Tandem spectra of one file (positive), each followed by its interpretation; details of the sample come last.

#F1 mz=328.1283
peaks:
  238.088: 0.36
  245.097: 0.11
  257.097: 0.12
  259.095: 0.11  # C16H13F2O+ (loss of C2H3N3)
  268.102: 0.76
  269.107: 0.13
  275.109: 0.20
  289.112: 0.08
  298.116: 1.00  # C17H14F2N3+ (loss of CH2O)
  328.127: 0.07  # C18H16F2N3O+ (precursor)
-> Best formula C18H15F2N3O as [M+H]+; not identified further. Retention 4.3 min.

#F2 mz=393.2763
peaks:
  209.103: 0.05
  275.156: 0.02
  292.184: 0.10
  293.171: 0.06  # C15H26NaO4+
  302.170: 0.12
  303.172: 0.02
  358.235: 0.02
  376.249: 1.00  # C20H35NNaO4+ (loss of NH3)
  377.253: 0.24
  378.255: 0.03
-> Formula only (level 4): C20H38N2O4, [M+Na]+. Retention 4.4 min.

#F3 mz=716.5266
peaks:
  163.976: 0.09  # C3H3NO5P+
  265.234: 0.05
  280.242: 0.05
  311.245: 0.05
  549.488: 0.08  # C35H65O4+
  550.486: 0.09  # C34H64NO4+
  575.501: 1.00  # C37H67O4+
  576.505: 0.40
  577.507: 0.08
  713.493: 0.07
-> PE 34:2, C39H74NO8P, [M+H]+; phosphatidylethanolamine by its class-specific fragments. Retention 6.1 min.

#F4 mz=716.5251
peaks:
  121.060: 0.06
  135.080: 0.06  # C9H11O+
  265.231: 0.09
  280.244: 0.09
  550.487: 0.10
  572.475: 0.13
  575.504: 1.00  # C37H67O4+
  576.505: 0.42
  577.514: 0.11
  713.501: 0.07
-> PE 34:2, C39H74NO8P, [M+H]+; phosphatidylethanolamine by its class-specific fragments. Retention 6.2 min.

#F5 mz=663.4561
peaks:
  383.128: 0.07
  439.197: 0.30
  440.199: 0.09
  495.262: 1.00  # C30H40O4P+
  496.265: 0.34
  551.326: 0.69  # C34H48O4P+
  552.330: 0.31
  607.392: 0.40  # C38H56O4P+ (loss of C4H8)
  608.393: 0.19
  663.458: 0.15  # C42H64O4P+ (precursor)
-> Ion formula C42H64O4P+; adduct and structure open. Class: Organic phosphoric acids and derivatives. (p = 0.95). Retention 8.4 min.

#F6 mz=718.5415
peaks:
  95.038: 0.04
  184.858: 0.05
  265.235: 0.07
  308.278: 0.05
  549.495: 0.04
  575.499: 0.21
  576.506: 0.10
  577.517: 1.00  # C37H69O4+
  578.521: 0.45
  579.524: 0.06
-> Fragments are those of a phosphatidylethanolamine. Mass fits PE 34:1, C39H76NO8P, as [M+H]+. Only the total of carbons and double bonds is known. Retention 9.3 min.

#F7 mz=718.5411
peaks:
  95.041: 0.05
  239.216: 0.06
  265.233: 0.07
  313.259: 0.06
  339.272: 0.06
  575.501: 0.24  # C37H67O4+
  576.505: 0.11
  577.518: 1.00  # C37H69O4+
  578.520: 0.43
  579.522: 0.08
-> Lipid: PE 34:1 (C39H76NO8P, [M+H]+). Retention 9.3 min.

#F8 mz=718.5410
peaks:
  239.213: 0.06
  265.232: 0.09
  308.280: 0.07
  313.258: 0.07
  549.488: 0.08  # C35H65O4+
  575.502: 0.31  # C37H67O4+
  576.502: 0.15
  577.517: 1.00  # C37H69O4+
  578.523: 0.38
  579.522: 0.15
-> PE 34:1, C39H76NO8P, [M+H]+; phosphatidylethanolamine by its class-specific fragments. Retention 9.3 min.

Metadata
Source: Photobacterium galatheae
Mass spectrometer: impact HD
Study design: Four DSMZ bacterial strains were cultured in four DSMZ media at two temperatures and extracted with methanol or water by C18 SPE. The exometabolome was profiled by LC-MS/MS to validate the predicted ngercheumicin nonribosomal peptide cluster of Photobacterium galatheae.
Strain: DSM 100496
Medium: DSMZ medium 535
Setting: growth temperature 28 C
Extract: methanol
Data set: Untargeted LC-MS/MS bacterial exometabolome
